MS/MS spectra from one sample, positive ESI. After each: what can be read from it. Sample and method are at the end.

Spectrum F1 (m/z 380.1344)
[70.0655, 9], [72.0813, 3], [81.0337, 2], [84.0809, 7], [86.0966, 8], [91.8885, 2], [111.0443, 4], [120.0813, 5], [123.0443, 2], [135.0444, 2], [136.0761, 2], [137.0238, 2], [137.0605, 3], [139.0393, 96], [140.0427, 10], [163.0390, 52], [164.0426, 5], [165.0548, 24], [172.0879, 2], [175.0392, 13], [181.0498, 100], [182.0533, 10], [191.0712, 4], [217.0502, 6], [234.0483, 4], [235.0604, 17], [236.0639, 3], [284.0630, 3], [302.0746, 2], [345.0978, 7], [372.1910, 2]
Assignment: Likely formula C18H18O8 ([M+NH4]+, ion C18H22NO8+). Retention time: 2.3 min.
Peak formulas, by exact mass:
  111.0443 C6H7O2+
  139.0393 C7H7O3+
  163.0390 C9H7O3+
  165.0548 C9H9O3+
  175.0392 C10H7O3+
  181.0498 C9H9O4+ loss of C9H13NO4
  217.0502 C12H9O4+ loss of C6H13NO4
  235.0604 C12H11O5+ loss of C6H11NO3
  345.0978 C18H17O7+ loss of H2O + NH3

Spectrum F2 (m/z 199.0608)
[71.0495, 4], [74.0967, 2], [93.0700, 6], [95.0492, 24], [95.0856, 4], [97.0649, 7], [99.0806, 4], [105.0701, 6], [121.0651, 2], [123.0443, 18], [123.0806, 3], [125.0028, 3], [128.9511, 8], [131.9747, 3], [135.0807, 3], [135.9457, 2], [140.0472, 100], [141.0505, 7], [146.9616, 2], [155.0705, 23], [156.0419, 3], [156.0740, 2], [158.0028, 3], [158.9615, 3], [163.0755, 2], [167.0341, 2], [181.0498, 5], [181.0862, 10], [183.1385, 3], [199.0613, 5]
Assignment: Likely formula C9H10O5 ([M+H]+, ion C9H11O5+). Likely class: Benzene and substituted derivatives. Retention time: 2.3 min.
Peak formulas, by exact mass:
  93.0700 C7H9+ loss of C2H2O5
  95.0492 C6H7O+ loss of C3H4O4
  97.0649 C6H9O+ loss of C3H2O4
  99.0806 C6H11O+ loss of C3O4
  123.0443 C7H7O2+ loss of C2H4O3
  140.0472 C7H8O3+•
  155.0705 C8H11O3+ loss of CO2
  181.0498 C9H9O4+ loss of H2O
  199.0613 C9H11O5+ (precursor)
Candidates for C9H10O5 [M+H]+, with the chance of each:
  Syringic acid, COc1cc(C(=O)O)cc(OC)c1O (0.30)
  3-Hydroxy-4,5-dimethoxybenzoic acid, COc1cc(C(=O)O)cc(O)c1OC (0.24)
  none of these (0.46)

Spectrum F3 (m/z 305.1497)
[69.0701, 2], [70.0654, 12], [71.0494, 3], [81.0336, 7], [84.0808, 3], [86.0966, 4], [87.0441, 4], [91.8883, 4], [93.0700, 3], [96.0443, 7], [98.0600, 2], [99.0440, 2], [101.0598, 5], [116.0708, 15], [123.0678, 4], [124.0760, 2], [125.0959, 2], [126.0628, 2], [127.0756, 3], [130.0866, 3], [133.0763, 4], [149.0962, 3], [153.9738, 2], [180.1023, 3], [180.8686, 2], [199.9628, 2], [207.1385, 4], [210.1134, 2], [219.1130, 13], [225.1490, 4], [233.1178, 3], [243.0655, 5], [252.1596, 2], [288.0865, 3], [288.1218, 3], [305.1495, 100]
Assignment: Likely formula C16H20N2O4 ([M+H]+, ion C16H21N2O4+). Retention time: 2.2 min.
Peak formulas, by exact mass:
  69.0701 C5H9+
  70.0654 C4H8N+
  71.0494 C4H7O+
  81.0336 C5H5O+
  84.0808 C5H10N+
  86.0966 C5H12N+
  87.0441 C4H7O2+
  93.0700 C7H9+
  96.0443 C5H6NO+
  98.0600 C5H8NO+
  99.0440 C5H7O2+
  101.0598 C5H9O2+
  116.0708 C5H10NO2+ loss of C11H11NO2
  123.0678 C7H9NO+•
  124.0760 C7H10NO+ loss of C9H11NO3
  125.0959 C8H13O+ loss of C8H8N2O3
  127.0756 C7H11O2+ loss of C9H10N2O2
  130.0866 C6H12NO2+ loss of C10H9NO2
  133.0763 C8H9N2+ loss of C8H12O4
  149.0962 C10H13O+ loss of C6H8N2O3
  180.1023 C10H14NO2+ loss of C6H7NO2
  207.1385 C13H19O2+ loss of C3H2N2O2
  210.1134 C11H16NO3+ loss of C5H5NO
  219.1130 C12H15N2O2+ loss of C4H6O2
  233.1178 C14H17O3+ loss of C2H4N2O
  305.1495 C16H21N2O4+ (precursor)

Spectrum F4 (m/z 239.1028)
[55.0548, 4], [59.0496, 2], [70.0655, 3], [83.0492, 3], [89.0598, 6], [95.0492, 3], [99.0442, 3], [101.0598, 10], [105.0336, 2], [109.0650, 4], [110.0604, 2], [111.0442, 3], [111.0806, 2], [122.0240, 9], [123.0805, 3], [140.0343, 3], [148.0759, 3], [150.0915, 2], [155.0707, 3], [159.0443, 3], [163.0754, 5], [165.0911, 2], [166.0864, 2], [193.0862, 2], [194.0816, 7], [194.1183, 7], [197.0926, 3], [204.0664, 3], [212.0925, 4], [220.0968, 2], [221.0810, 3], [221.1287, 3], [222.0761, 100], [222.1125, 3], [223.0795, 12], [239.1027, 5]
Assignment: The ion is C11H15N2O4+. Retention time: 2.3 min.
Peak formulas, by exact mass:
  55.0548 C4H7+ loss of C7H8N2O4
  89.0598 C4H9O2+ loss of C7H6N2O2
  101.0598 C5H9O2+ loss of C6H6N2O2
  109.0650 C7H9O+ loss of C4H6N2O3
  122.0240 C6H4NO2+ loss of C5H11NO2
  163.0754 C10H11O2+ loss of CH4N2O2
  194.0816 C10H12NO3+ loss of CH3NO
  222.0761 C11H12NO4+ loss of NH3
  239.1027 C11H15N2O4+ (precursor)

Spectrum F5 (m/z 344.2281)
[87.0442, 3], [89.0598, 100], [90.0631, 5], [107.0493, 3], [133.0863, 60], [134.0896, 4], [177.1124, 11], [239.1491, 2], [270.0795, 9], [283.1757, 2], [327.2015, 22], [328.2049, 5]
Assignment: Best structure, with high confidence: heptaethylene glycol, OCCOCCOCCOCCOCCOCCOCCO (C14H30O8, [M+NH4]+). Likely class: Organooxygen compounds. Retention time: 2.2 min.
Peak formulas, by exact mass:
  89.0598 C4H9O2+ (*CCOCCO)
  133.0863 C6H13O3+ (*CCOCCOCCO)
  177.1124 C8H17O4+ (*CCOCCOCCOCCO)
  327.2015 C14H31O8+ loss of NH3
Candidates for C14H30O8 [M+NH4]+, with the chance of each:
  heptaethylene glycol, OCCOCCOCCOCCOCCOCCOCCO (0.96)
  none of these (0.04)

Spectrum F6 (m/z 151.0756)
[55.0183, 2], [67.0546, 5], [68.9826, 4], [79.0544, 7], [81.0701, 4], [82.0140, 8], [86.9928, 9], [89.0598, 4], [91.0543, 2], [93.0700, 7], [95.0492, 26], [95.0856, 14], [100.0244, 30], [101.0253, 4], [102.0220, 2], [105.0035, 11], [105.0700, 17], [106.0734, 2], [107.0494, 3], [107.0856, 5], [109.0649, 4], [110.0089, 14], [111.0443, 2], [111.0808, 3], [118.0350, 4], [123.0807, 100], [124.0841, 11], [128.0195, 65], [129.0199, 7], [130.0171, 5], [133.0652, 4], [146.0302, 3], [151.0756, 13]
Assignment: The ion is C9H11O2+. Retention time: 2.3 min.
Peak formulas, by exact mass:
  67.0546 C5H7+ loss of C4H4O2
  79.0544 C6H7+ loss of C3H4O2
  81.0701 C6H9+ loss of C3H2O2
  93.0700 C7H9+ loss of C2H2O2
  95.0492 C6H7O+ loss of C3H4O
  95.0856 C7H11+ loss of C2O2
  105.0700 C8H9+ loss of CH2O2
  107.0856 C8H11+ loss of CO2
  109.0649 C7H9O+ loss of C2H2O
  123.0807 C8H11O+ loss of CO
  151.0756 C9H11O2+ (precursor)

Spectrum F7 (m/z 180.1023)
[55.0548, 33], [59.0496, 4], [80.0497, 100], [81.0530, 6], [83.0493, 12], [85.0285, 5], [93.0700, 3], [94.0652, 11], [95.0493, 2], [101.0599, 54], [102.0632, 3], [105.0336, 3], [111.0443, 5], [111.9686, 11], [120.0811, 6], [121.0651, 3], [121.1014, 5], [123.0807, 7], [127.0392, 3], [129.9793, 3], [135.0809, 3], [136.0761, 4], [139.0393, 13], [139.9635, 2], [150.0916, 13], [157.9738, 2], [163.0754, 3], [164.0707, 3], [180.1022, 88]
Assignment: The ion is C10H14NO2+. Retention time: 2.3 min.
Peak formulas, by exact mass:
  55.0548 C4H7+ loss of C6H7NO2
  59.0496 C3H7O+ loss of C7H7NO
  80.0497 C5H6N+ loss of C5H8O2
  83.0493 C5H7O+ loss of C5H7NO
  85.0285 C4H5O2+ loss of C6H9N
  94.0652 C6H8N+ loss of C4H6O2
  101.0599 C5H9O2+ loss of C5H5N
  111.0443 C6H7O2+ loss of C4H7N
  120.0811 C8H10N+ loss of C2H4O2
  121.1014 C9H13+ loss of CHNO2
  123.0807 C8H11O+ loss of C2H3NO
  150.0916 C9H12NO+ loss of CH2O
  180.1022 C10H14NO2+ (precursor)

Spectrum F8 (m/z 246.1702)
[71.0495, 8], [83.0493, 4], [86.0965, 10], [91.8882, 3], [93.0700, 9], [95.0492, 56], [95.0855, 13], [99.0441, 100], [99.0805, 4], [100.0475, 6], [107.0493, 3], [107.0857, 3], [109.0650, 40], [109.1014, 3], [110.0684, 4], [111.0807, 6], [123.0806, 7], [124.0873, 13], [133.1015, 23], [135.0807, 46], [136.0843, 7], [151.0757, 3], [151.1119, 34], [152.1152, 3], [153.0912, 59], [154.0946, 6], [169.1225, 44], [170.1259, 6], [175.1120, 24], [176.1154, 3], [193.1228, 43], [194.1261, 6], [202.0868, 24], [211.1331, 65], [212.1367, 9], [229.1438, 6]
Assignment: The ion is C12H24NO4+. Retention time: 2.2 min.
Peak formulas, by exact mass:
  71.0495 C4H7O+ loss of C8H17NO3
  93.0700 C7H9+ loss of C5H15NO4
  95.0492 C6H7O+ loss of C6H17NO3
  95.0855 C7H11+ loss of C5H13NO4
  99.0441 C5H7O2+ loss of C7H17NO2
  109.0650 C7H9O+ loss of C5H15NO3
  111.0807 C7H11O+ loss of C5H13NO3
  123.0806 C8H11O+ loss of C4H13NO3
  133.1015 C10H13+ loss of C2H11NO4
  135.0807 C9H11O+ loss of C3H13NO3
  151.1119 C10H15O+ loss of C2H9NO3
  153.0912 C9H13O2+ loss of C3H11NO2
  169.1225 C10H17O2+ loss of C2H7NO2
  175.1120 C12H15O+ loss of H9NO3
  193.1228 C12H17O2+ loss of 2 H2O + NH3
  211.1331 C12H19O3+ loss of H2O + NH3
  229.1438 C12H21O4+ loss of NH3

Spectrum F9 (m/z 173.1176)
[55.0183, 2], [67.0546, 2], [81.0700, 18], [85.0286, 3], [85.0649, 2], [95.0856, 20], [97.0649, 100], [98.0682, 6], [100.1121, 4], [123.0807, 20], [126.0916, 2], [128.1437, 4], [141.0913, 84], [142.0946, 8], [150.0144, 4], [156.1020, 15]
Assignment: Likely formula C9H16O3 ([M+H]+, ion C9H17O3+). Retention time: 2.2 min.
Peak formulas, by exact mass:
  81.0700 C6H9+ loss of C3H8O3
  95.0856 C7H11+ loss of C2H6O3
  97.0649 C6H9O+ loss of C3H8O2
  123.0807 C8H11O+ loss of CH6O2
  141.0913 C8H13O2+ loss of CH4O
Candidates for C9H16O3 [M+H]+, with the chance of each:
  methyl 3-(oxan-3-yl)propanoate, COC(=O)CCC1CCCOC1 (0.11)
  none of these (0.89)

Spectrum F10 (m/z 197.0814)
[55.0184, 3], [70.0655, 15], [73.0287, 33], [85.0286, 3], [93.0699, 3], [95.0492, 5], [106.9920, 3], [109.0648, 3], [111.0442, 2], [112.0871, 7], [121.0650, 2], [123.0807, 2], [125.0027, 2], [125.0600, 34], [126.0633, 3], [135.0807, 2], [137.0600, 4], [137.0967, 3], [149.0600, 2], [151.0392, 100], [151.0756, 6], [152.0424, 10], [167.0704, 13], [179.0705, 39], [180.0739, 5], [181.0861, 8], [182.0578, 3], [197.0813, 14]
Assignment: Formula only (level 4): ion C10H13O4+; adduct uncertain. Retention time: 2.2 min.
Peak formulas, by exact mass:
  73.0287 C3H5O2+ loss of C7H8O2
  95.0492 C6H7O+ loss of C4H6O3
  125.0600 C7H9O2+ loss of C3H4O2
  151.0392 C8H7O3+ loss of C2H6O
  151.0756 C9H11O2+ loss of CH2O2
  167.0704 C9H11O3+ loss of CH2O
  179.0705 C10H11O3+ loss of H2O
  197.0813 C10H13O4+ (precursor)

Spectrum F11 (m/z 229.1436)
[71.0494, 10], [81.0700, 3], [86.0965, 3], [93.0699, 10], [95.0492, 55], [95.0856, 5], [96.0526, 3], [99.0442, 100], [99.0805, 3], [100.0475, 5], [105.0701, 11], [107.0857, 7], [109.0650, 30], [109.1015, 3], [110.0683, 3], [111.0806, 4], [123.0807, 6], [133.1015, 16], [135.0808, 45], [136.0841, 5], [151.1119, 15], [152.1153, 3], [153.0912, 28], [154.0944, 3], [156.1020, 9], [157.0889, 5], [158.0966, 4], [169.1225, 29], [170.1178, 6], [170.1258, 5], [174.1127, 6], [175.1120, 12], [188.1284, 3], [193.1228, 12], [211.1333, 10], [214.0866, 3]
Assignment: Likely formula C12H20O4 ([M+H]+, ion C12H21O4+). Retention time: 2.2 min.
Peak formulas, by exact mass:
  71.0494 C4H7O+ loss of C8H14O3
  93.0699 C7H9+ loss of C5H12O4
  95.0492 C6H7O+ loss of C6H14O3
  95.0856 C7H11+ loss of C5H10O4
  99.0442 C5H7O2+ loss of C7H14O2
  105.0701 C8H9+ loss of C4H12O4
  107.0857 C8H11+ loss of C4H10O4
  109.0650 C7H9O+ loss of C5H12O3
  111.0806 C7H11O+ loss of C5H10O3
  123.0807 C8H11O+ loss of C4H10O3
  133.1015 C10H13+ loss of C2H8O4
  135.0808 C9H11O+ loss of C3H10O3
  151.1119 C10H15O+ loss of C2H6O3
  153.0912 C9H13O2+ loss of C3H8O2
  169.1225 C10H17O2+ loss of C2H4O2
  175.1120 C12H15O+ loss of 3 H2O
  193.1228 C12H17O2+ loss of 2 H2O
  211.1333 C12H19O3+ loss of H2O

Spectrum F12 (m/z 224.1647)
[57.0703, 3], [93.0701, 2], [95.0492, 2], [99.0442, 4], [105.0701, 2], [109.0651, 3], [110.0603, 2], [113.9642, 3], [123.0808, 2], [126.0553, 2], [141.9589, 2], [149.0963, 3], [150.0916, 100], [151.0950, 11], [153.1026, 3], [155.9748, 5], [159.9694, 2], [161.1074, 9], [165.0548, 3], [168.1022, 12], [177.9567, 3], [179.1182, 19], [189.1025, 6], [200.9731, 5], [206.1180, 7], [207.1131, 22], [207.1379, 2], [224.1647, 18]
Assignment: Likely formula C13H21NO2 ([M+H]+, ion C13H22NO2+). Retention time: 2.2 min.
Peak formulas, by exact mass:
  99.0442 C5H7O2+ loss of C8H15N
  150.0916 C9H12NO+ loss of C4H10O
  168.1022 C9H14NO2+ loss of C4H8
  224.1647 C13H22NO2+ (precursor)
Candidates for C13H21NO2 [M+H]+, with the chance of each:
  4-[2-(tert-butylamino)-1-hydroxyethyl]-2-methylphenol, Cc1cc(C(O)CNC(C)(C)C)ccc1O (0.44)
  none of these (0.56)

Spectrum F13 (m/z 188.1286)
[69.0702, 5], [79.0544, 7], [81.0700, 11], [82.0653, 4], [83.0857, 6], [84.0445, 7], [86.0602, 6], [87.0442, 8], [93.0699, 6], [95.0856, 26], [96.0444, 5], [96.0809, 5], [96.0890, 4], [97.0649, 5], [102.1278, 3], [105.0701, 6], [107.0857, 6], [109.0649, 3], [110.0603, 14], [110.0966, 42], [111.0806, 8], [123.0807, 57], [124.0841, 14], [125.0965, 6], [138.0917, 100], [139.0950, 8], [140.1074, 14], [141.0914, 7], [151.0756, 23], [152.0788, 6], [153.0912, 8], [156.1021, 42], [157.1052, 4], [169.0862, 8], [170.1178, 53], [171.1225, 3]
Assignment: Likely formula C9H17NO3 ([M+H]+, ion C9H18NO3+). Retention time: 2.3 min.
Peak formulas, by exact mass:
  69.0702 C5H9+ loss of C4H9NO3
  79.0544 C6H7+ loss of C3H11NO3
  81.0700 C6H9+ loss of C3H9NO3
  82.0653 C5H8N+ loss of C4H10O3
  83.0857 C6H11+ loss of C3H7NO3
  84.0445 C4H6NO+ loss of C5H12O2
  86.0602 C4H8NO+ loss of C5H10O2
  87.0442 C4H7O2+ loss of C5H11NO
  93.0699 C7H9+ loss of C2H9NO3
  95.0856 C7H11+ loss of C2H7NO3
  96.0444 C5H6NO+ loss of C4H12O2
  96.0809 C6H10N+ loss of C3H8O3
  97.0649 C6H9O+ loss of C3H9NO2
  105.0701 C8H9+ loss of CH9NO3
  107.0857 C8H11+ loss of CH7NO3
  110.0603 C6H8NO+ loss of C3H10O2
  110.0966 C7H12N+ loss of C2H6O3
  111.0806 C7H11O+ loss of C2H7NO2
  123.0807 C8H11O+ loss of CH7NO2
  125.0965 C8H13O+ loss of CH5NO2
  138.0917 C8H12NO+ loss of CH6O2
  140.1074 C8H14NO+ loss of CH4O2
  141.0914 C8H13O2+ loss of CH5NO
  153.0912 C9H13O2+ loss of H2O + NH3
  156.1021 C8H14NO2+ loss of CH4O
  170.1178 C9H16NO2+ loss of H2O

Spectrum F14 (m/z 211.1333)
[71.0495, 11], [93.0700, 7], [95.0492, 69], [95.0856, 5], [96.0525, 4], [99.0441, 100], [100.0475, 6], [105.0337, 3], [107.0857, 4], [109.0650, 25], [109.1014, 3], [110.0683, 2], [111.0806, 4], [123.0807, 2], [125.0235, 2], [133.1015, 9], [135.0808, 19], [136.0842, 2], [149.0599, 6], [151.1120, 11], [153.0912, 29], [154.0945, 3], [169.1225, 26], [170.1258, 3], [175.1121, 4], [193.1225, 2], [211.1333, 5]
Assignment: The ion is C12H19O3+. Retention time: 2.3 min.
Peak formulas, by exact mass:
  71.0495 C4H7O+ loss of C8H12O2
  93.0700 C7H9+ loss of C5H10O3
  95.0492 C6H7O+ loss of C6H12O2
  95.0856 C7H11+ loss of C5H8O3
  99.0441 C5H7O2+ loss of C7H12O
  109.0650 C7H9O+ loss of C5H10O2
  133.1015 C10H13+ loss of C2H6O3
  135.0808 C9H11O+ loss of C3H8O2
  149.0599 C9H9O2+ loss of C3H10O
  151.1120 C10H15O+ loss of C2H4O2
  153.0912 C9H13O2+ loss of C3H6O
  169.1225 C10H17O2+ loss of C2H2O
  175.1121 C12H15O+ loss of 2 H2O
  211.1333 C12H19O3+ (precursor)

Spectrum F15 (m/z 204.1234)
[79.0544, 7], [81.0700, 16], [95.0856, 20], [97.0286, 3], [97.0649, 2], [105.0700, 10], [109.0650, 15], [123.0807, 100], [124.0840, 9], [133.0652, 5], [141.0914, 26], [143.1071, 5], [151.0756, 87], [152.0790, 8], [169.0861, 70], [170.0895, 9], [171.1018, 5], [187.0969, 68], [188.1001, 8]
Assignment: The ion is C9H18NO4+. Retention time: 2.2 min.
Peak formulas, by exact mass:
  79.0544 C6H7+ loss of C3H11NO4
  81.0700 C6H9+ loss of C3H9NO4
  95.0856 C7H11+ loss of C2H7NO4
  105.0700 C8H9+ loss of CH9NO4
  109.0650 C7H9O+ loss of C2H9NO3
  123.0807 C8H11O+ loss of CH7NO3
  133.0652 C9H9O+ loss of H9NO3
  141.0914 C8H13O2+ loss of CH5NO2
  143.1071 C8H15O2+ loss of CH3NO2
  151.0756 C9H11O2+ loss of 2 H2O + NH3
  169.0861 C9H13O3+ loss of H2O + NH3
  187.0969 C9H15O4+ loss of NH3

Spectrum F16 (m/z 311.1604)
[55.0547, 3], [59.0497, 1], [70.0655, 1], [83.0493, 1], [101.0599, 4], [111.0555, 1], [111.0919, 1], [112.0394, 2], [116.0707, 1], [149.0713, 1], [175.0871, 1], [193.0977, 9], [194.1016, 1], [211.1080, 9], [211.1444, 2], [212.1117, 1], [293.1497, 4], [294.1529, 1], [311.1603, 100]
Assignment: Best ion formula, uncertain: C15H23N2O5+. Retention time: 2.3 min.
Peak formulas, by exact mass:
  55.0547 C4H7+
  59.0497 C3H7O+
  70.0655 C4H8N+
  83.0493 C5H7O+
  101.0599 C5H9O2+
  111.0555 C5H7N2O+
  111.0919 C6H11N2+
  112.0394 C5H6NO2+ loss of C10H17NO3
  116.0707 C5H10NO2+ loss of C10H13NO3
  149.0713 C8H9N2O+ loss of C7H14O4
  175.0871 C10H11N2O+ loss of C5H12O4
  193.0977 C10H13N2O2+ loss of C5H10O3
  211.1080 C10H15N2O3+ loss of C5H8O2
  211.1444 C11H19N2O2+ loss of C4H4O3
  293.1497 C15H21N2O4+ loss of H2O
  311.1603 C15H23N2O5+ (precursor)
Candidates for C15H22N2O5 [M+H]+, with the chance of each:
  5-[[3-(4-carboxybutoxy)-2-pyridinyl]amino]pentanoic acid, O=C(O)CCCCNc1ncccc1OCCCCC(=O)O (0.31)
  O=C(O)CCCCN(CCCCC(=O)O)c1ncccc1O (in silico) (0.03)
  none of these (0.66)

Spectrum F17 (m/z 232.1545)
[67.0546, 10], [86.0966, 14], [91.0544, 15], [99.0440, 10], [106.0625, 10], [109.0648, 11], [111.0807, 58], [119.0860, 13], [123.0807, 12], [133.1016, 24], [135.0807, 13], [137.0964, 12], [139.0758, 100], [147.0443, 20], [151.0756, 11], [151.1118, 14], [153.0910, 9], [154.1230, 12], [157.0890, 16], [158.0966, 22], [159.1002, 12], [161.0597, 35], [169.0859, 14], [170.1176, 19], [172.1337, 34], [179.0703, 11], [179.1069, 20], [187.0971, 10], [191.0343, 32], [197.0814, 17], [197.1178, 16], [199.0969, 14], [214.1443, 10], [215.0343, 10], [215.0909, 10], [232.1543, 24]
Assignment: The ion is C11H22NO4+. Retention time: 2.2 min.
Peak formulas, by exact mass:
  67.0546 C5H7+ loss of C6H15NO4
  91.0544 C7H7+ loss of C4H15NO4
  99.0440 C5H7O2+ loss of C6H15NO2
  109.0648 C7H9O+ loss of C4H13NO3
  111.0807 C7H11O+ loss of C4H11NO3
  119.0860 C9H11+ loss of C2H11NO4
  123.0807 C8H11O+ loss of C3H11NO3
  133.1016 C10H13+ loss of CH9NO4
  135.0807 C9H11O+ loss of C2H11NO3
  137.0964 C9H13O+ loss of C2H9NO3
  139.0758 C8H11O2+ loss of C3H11NO2
  151.0756 C9H11O2+ loss of C2H11NO2
  151.1118 C10H15O+ loss of CH7NO3
  153.0910 C9H13O2+ loss of C2H9NO2
  154.1230 C9H16NO+ loss of C2H6O3
  169.0859 C9H13O3+ loss of C2H9NO
  170.1176 C9H16NO2+ loss of C2H6O2
  172.1337 C9H18NO2+ loss of C2H4O2
  179.1069 C11H15O2+ loss of 2 H2O + NH3
  187.0971 C9H15O4+ loss of C2H7N
  197.1178 C11H17O3+ loss of H2O + NH3
  214.1443 C11H20NO3+ loss of H2O
  232.1543 C11H22NO4+ (precursor)

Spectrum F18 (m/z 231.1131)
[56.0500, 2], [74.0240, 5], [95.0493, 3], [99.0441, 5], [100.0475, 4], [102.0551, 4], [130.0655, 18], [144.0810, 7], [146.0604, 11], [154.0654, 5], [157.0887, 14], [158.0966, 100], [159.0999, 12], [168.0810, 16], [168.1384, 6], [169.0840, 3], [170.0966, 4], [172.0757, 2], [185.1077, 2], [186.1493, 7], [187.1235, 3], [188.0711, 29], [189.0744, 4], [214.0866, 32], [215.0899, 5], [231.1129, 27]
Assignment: Level 2: Tetrahydroharman-3-carboxylic acid | C13H14N2O2 | [M+H]+ | CC1NC(C(=O)O)Cc2c1[nH]c1ccccc21. Class: Alkaloids and derivatives / Harmala alkaloids. Retention time: 2.3 min.
Peak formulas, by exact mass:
  56.0500 C3H6N+ loss of C10H9NO2
  74.0240 C2H4NO2+ loss of C11H11N
  102.0551 C4H8NO2+ loss of C9H7N
  130.0655 C9H8N+ indolylmethyl (quinolinium)
  144.0810 C10H10N+ loss of C3H5NO2
  146.0604 C9H8NO+ loss of C4H7NO
  154.0654 C11H8N+ loss of C2H7NO2
  157.0887 C11H11N+•
  158.0966 C11H12N+ loss of C2H3NO2
  168.0810 C12H10N+ loss of CH5NO2
  170.0966 C12H12N+ loss of CH3NO2
  172.0757 C11H10NO+ loss of C2H5NO
  185.1077 C12H13N2+ loss of CH2O2
  187.1235 C12H15N2+ loss of CO2
  188.0711 C11H10NO2+ loss of C2H5N
  214.0866 C13H12NO2+ loss of NH3
  231.1129 C13H15N2O2+ (precursor)
